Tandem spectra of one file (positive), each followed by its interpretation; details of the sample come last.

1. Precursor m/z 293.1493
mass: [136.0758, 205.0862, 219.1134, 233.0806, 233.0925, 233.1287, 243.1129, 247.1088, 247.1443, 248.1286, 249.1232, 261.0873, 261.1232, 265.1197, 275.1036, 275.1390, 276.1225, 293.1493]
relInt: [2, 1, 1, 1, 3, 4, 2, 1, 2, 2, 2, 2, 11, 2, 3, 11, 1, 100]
assignment: ["C8H10NO+ (C7H11NO3 lost)", "C12H13O3+ (C3H8N2O lost)", "C12H15N2O2+ (C3H6O2 lost)", "C13H13O4+ (C2H8N2 lost)", "C12H13N2O3+ (C3H8O lost)", "C13H17N2O2+ (C2H4O2 lost)", "C14H15N2O2+ (CH6O2 lost)", "C13H15N2O3+ (C2H6O lost)", "C14H19N2O2+ (CH2O2 lost)", "C14H18NO3+ (CH3NO lost)", "C13H17N2O3+ (C2H4O lost)", null, "C14H17N2O3+ (CH4O lost)", "C13H17N2O4+ (C2H4 lost)", null, "C15H19N2O3+ (H2O lost)", "C15H18NO4+ (NH3 lost)", "C15H21N2O4+ (precursor)"]
Assignment: Ion C15H21N2O4+, likely [M+H]+ of C15H20N2O4; structure open. Retention 5.5 min.

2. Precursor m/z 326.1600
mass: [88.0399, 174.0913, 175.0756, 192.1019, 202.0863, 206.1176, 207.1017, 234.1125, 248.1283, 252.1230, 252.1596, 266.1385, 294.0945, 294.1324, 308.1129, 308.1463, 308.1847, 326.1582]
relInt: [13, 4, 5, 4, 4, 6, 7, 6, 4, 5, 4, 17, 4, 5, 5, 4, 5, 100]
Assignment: Unknown. Retention 5.5 min.

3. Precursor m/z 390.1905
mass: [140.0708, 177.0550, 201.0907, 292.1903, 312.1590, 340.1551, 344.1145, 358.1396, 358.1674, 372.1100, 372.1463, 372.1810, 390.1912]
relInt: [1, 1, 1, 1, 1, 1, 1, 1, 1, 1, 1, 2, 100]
assignment: ["C7H10NO2+", "C10H9O3+", "C13H13O2+ (C8H15NO4 lost)", "C17H26NO3+ (C4H2O3 lost)", "C19H22NO3+ (C2H6O3 lost)", "C20H22NO4+ (CH6O2 lost)", null, null, null, null, null, "C21H26NO5+ (H2O lost)", "C21H28NO6+ (precursor)"]
Assignment: Best ion formula, uncertain: C21H28NO6+. Retention 5.5 min.
Chance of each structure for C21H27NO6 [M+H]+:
  COC(=O)C1CC(N)C(=O)C2C1(C)CCC1C(=O)OC(c3ccoc3)CC12C, p=0.14
  COC1=C(OC)C(=O)C2(O)C3Cc4cc(OC)c(OC)cc4C2(CCN3C)C1, p=0.10
  other, p=0.76

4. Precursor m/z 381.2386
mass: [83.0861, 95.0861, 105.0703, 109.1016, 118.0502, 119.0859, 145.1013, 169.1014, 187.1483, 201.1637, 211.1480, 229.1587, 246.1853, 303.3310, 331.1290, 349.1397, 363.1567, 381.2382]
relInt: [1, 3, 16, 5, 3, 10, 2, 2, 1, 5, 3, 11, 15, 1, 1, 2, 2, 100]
assignment: ["C6H11+", "C7H11+", "C8H9+", "C8H13+", "C4H8NO3+", "C9H11+", "C11H13+", "C13H13+", "C14H19+ (C6H14N2O5 lost)", "C15H21+ (C5H12N2O5 lost)", null, "C16H21O+ (C4H12N2O4 lost)", "C16H24NO+ (C4H9NO4 lost)", null, null, null, null, "C20H33N2O5+ (precursor)"]
Assignment: Formula only (level 4): C20H32N2O5, [M+H]+. Retention 5.6 min.

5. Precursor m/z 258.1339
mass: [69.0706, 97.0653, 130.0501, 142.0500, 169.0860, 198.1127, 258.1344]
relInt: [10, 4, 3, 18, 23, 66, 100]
assignment: ["C5H9+ (C7H11NO5 lost)", "C6H9O+ (C6H11NO4 lost)", "C5H8NO3+ (C7H12O2 lost)", "C6H8NO3+ (C6H12O2 lost)", "C9H13O3+ (C3H7NO2 lost)", "C10H16NO3+ (C2H4O2 lost)", "C12H20NO5+ (precursor)"]
Assignment: Ion formula C12H20NO5+; adduct and structure open. Retention 5.6 min.

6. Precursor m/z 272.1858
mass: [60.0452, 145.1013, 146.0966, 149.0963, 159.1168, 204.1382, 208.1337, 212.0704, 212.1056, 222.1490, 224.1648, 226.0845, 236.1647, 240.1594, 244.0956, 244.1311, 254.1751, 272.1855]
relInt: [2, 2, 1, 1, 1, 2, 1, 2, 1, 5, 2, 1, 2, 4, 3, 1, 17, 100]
assignment: ["C2H6NO+", "C11H13+ (C3H13NO4 lost)", "C10H12N+ (C4H14O4 lost)", "C10H13O+ (C4H13NO3 lost)", "C12H15+ (C2H11NO4 lost)", "C13H18NO+ (CH8O3 lost)", "C12H18NO2+ (C2H8O2 lost)", null, null, "C13H20NO2+ (CH6O2 lost)", "C13H22NO2+ (CH4O2 lost)", null, "C14H22NO2+ (2 H2O lost)", "C13H22NO3+ (CH4O lost)", null, null, "C14H24NO3+ (H2O lost)", "C14H26NO4+ (precursor)"]
Assignment: Ion formula C14H26NO4+; adduct and structure open. Retention 5.6 min.

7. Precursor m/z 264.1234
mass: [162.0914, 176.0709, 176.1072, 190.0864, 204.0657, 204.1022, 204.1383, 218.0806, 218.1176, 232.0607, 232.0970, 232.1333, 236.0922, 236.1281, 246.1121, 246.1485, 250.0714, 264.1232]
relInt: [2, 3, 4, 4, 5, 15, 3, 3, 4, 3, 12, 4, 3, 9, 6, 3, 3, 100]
assignment: ["C10H12NO+ (C4H6O3 lost)", "C10H10NO2+ (C4H8O2 lost)", "C11H14NO+ (C3H4O3 lost)", "C11H12NO2+ (C3H6O2 lost)", "C11H10NO3+ (C3H8O lost)", "C12H14NO2+ (C2H4O2 lost)", null, null, "C13H16NO2+ (CH2O2 lost)", null, "C13H14NO3+ (CH4O lost)", null, "C12H14NO4+ (C2H4 lost)", "C13H18NO3+ (CO lost)", "C14H16NO3+ (H2O lost)", null, null, "C14H18NO4+ (precursor)"]
Assignment: Ion formula C14H18NO4+; adduct and structure open. Retention 5.7 min.

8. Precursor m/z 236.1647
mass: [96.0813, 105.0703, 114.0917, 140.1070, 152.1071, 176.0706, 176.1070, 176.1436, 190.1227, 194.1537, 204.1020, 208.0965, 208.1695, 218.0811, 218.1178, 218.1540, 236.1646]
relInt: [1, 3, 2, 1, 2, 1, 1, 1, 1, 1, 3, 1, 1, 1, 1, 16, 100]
assignment: ["C6H10N+ (C8H12O2 lost)", "C8H9+ (C6H13NO2 lost)", "C6H12NO+ (C8H10O lost)", "C8H14NO+ (C6H8O lost)", "C9H14NO+ (C5H8O lost)", null, "C11H14NO+ (C3H8O lost)", "C12H18N+ (C2H4O2 lost)", "C12H16NO+ (C2H6O lost)", "C12H20NO+ (C2H2O lost)", null, null, "C13H22NO+ (CO lost)", null, null, "C14H20NO+ (H2O lost)", "C14H22NO2+ (precursor)"]
Assignment: Ion formula C14H22NO2+; adduct and structure open. Retention 5.7 min.

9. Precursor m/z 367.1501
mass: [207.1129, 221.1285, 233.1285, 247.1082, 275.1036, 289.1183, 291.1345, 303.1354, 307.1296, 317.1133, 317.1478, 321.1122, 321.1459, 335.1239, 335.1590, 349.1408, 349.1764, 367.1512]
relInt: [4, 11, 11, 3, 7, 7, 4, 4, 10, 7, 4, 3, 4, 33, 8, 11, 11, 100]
assignment: ["C11H15N2O2+ (C6H8O5 lost)", "C12H17N2O2+ (C5H6O5 lost)", "C13H17N2O2+ (C4H6O5 lost)", "C13H15N2O3+ (C4H8O4 lost)", "C14H15N2O4+ (C3H8O3 lost)", "C15H17N2O4+ (C2H6O3 lost)", "C15H19N2O4+ (C2H4O3 lost)", "C16H19N2O4+ (CH2O2 + H2O lost)", "C15H19N2O5+ (C2H4O2 lost)", "C16H17N2O5+ (CH6O2 lost)", null, null, "C16H21N2O5+ (CH2O2 lost)", "C16H19N2O6+ (CH4O lost)", null, "C17H21N2O6+ (H2O lost)", null, "C17H23N2O7+ (precursor)"]
Assignment: Ion C17H23N2O7+, likely [M+H]+ of C17H22N2O7; structure open. Retention 5.7 min.

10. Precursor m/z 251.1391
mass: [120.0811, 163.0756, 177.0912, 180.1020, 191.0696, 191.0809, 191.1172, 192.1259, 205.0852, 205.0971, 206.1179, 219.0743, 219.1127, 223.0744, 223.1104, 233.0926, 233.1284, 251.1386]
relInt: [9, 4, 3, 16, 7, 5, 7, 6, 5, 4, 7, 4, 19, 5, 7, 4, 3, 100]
assignment: ["C8H10N+ (C5H9NO3 lost)", "C10H11O2+ (C3H8N2O lost)", "C11H13O2+ (C2H6N2O lost)", "C10H14NO2+ (C3H5NO lost)", null, "C10H11N2O2+ (C3H8O lost)", null, "C11H16N2O+•", null, "C11H13N2O2+ (C2H6O lost)", "C12H16NO2+ (CH3NO lost)", null, "C12H15N2O2+ (CH4O lost)", null, null, null, "C13H17N2O2+ (H2O lost)", "C13H19N2O3+ (precursor)"]
Assignment: Ion formula C13H19N2O3+; adduct and structure open. Retention 5.7 min.

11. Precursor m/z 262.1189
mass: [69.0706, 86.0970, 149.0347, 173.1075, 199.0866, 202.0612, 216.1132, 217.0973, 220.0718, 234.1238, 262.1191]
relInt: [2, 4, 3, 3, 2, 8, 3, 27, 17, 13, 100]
assignment: ["C5H9+ (C8H7N3O3 lost)", "C5H12N+ (C8H4N2O3 lost)", "C7H5N2O2+ (C6H11NO lost)", "C11H13N2+ (C2H3NO3 lost)", "C12H11N2O+ (CH5NO2 lost)", "C10H8N3O2+ (C3H8O lost)", "C12H14N3O+ (CH2O2 lost)", "C12H13N2O2+ (CH3NO lost)", "C10H10N3O3+ (C3H6 lost)", "C12H16N3O2+ (CO lost)", "C13H16N3O3+ (precursor)"]
Assignment: [M+H]+ of Imazapyr (C13H15N3O3); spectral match. CC(C)C1(C)N=C(c2ncccc2C(=O)O)NC1=O. Retention 5.7 min.

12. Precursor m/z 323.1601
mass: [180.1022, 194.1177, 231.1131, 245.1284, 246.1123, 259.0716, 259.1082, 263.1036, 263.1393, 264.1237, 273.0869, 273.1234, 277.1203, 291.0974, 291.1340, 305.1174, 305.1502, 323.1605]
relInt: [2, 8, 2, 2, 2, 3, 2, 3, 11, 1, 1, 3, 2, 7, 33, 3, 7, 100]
assignment: ["C10H14NO2+ (C6H9NO3 lost)", "C11H16NO2+ (C5H7NO3 lost)", "C13H15N2O2+ (C3H8O3 lost)", "C14H17N2O2+ (C2H6O3 lost)", "C14H16NO3+ (C2H7NO2 lost)", null, "C14H15N2O3+ (C2H8O2 lost)", "C13H15N2O4+ (C3H8O lost)", "C14H19N2O3+ (C2H4O2 lost)", "C14H18NO4+ (C2H5NO lost)", null, "C15H17N2O3+ (CH6O2 lost)", null, null, "C15H19N2O4+ (CH4O lost)", null, "C16H21N2O4+ (H2O lost)", "C16H23N2O5+ (precursor)"]
Assignment: Ion formula C16H23N2O5+; adduct and structure open. Retention 5.7 min.

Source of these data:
Listed for the study as a whole: Synechococcus, environmental samples
Acquired on: Orbitrap QExactive HF
Preparation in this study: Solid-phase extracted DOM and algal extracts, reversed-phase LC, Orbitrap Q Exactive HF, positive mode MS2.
Material: mixture of algal extract and marine DOM
Dataset: DOM Interlab-LCMS 2021 - lab15
Repository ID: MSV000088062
